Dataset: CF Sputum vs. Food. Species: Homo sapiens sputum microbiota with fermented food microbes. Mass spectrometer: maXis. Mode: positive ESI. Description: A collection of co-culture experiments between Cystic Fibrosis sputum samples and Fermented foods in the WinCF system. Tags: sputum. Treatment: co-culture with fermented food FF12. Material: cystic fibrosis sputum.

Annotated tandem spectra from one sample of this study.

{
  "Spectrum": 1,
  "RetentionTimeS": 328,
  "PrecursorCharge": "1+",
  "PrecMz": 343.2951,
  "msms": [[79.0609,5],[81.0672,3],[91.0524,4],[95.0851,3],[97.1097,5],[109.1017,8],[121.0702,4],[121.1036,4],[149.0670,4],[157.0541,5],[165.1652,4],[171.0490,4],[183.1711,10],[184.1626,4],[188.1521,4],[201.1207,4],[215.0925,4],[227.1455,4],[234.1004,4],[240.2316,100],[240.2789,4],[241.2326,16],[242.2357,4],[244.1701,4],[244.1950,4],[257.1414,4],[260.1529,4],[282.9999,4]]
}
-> Ion formula C19H39N2O3+; adduct and structure open.
Peak formulas, by exact mass: 109.1017 C8H13+ | 240.2316 C15H30NO+ (loss of C4H9NO2)

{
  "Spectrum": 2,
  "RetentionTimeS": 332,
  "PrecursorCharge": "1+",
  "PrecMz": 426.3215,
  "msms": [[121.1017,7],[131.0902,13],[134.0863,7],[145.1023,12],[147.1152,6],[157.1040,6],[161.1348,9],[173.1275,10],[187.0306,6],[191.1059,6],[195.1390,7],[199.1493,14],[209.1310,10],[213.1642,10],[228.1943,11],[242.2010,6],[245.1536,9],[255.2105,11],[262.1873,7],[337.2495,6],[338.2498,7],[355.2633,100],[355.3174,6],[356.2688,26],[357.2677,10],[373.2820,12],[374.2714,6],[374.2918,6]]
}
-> Likely formula C24H40O5 ([M+NH4]+, ion C24H44NO5+). Class: Steroids and steroid derivatives.
Ranked candidates for C24H40O5 [M+NH4]+: 25% Muricholic acid, CC(CCC(=O)O)C1CCC2C3C(O)C(O)C4CC(O)CCC4(C)C3CCC12C | 8% cholic acid, CC(CCC(=O)O)C1CCC2C3C(O)CC4CC(O)CCC4(C)C3CC(O)C12C | 6% CC(CCC(=O)O)C1CC(O)C2C3CCC4CC(O)CCC4(C)C3C(O)CC12C | 4% avicholic acid, CC(CCC(=O)O)C1C(O)CC2C3C(O)CC4CC(O)CCC4(C)C3CCC21C | 4% 1beta,3alpha,7alpha-Trihydroxy-5beta-cholan-24-oic Acid, CC(CCC(=O)O)C1CCC2C3C(O)CC4CC(O)CC(O)C4(C)C3CCC12C | 53% other
Peak formulas, by exact mass: 121.1017 C9H13+ | 145.1023 C11H13+ | 195.1390 C12H19O2+ | 199.1493 C15H19+ | 213.1642 C16H21+ | 338.2498 C23H32NO+ (loss of CH12O4) | 355.2633 C24H35O2+ (loss of H9NO3) | 374.2714 C23H36NO3+ (loss of CH8O2) | 374.2918 C20H40NO5+ (loss of C4H4)

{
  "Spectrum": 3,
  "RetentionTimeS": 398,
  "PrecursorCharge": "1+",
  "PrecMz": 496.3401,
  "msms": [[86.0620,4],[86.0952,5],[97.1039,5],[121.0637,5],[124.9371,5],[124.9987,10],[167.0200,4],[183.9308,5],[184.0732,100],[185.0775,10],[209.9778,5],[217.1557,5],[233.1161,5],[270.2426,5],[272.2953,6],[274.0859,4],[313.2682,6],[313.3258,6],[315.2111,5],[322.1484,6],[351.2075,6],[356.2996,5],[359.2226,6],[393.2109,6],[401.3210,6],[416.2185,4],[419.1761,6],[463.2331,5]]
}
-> Ion formula C24H51NO7P+; adduct and structure open.
Peak formulas, by exact mass: 270.2426 C16H32NO2+ | 272.2953 C17H38NO+
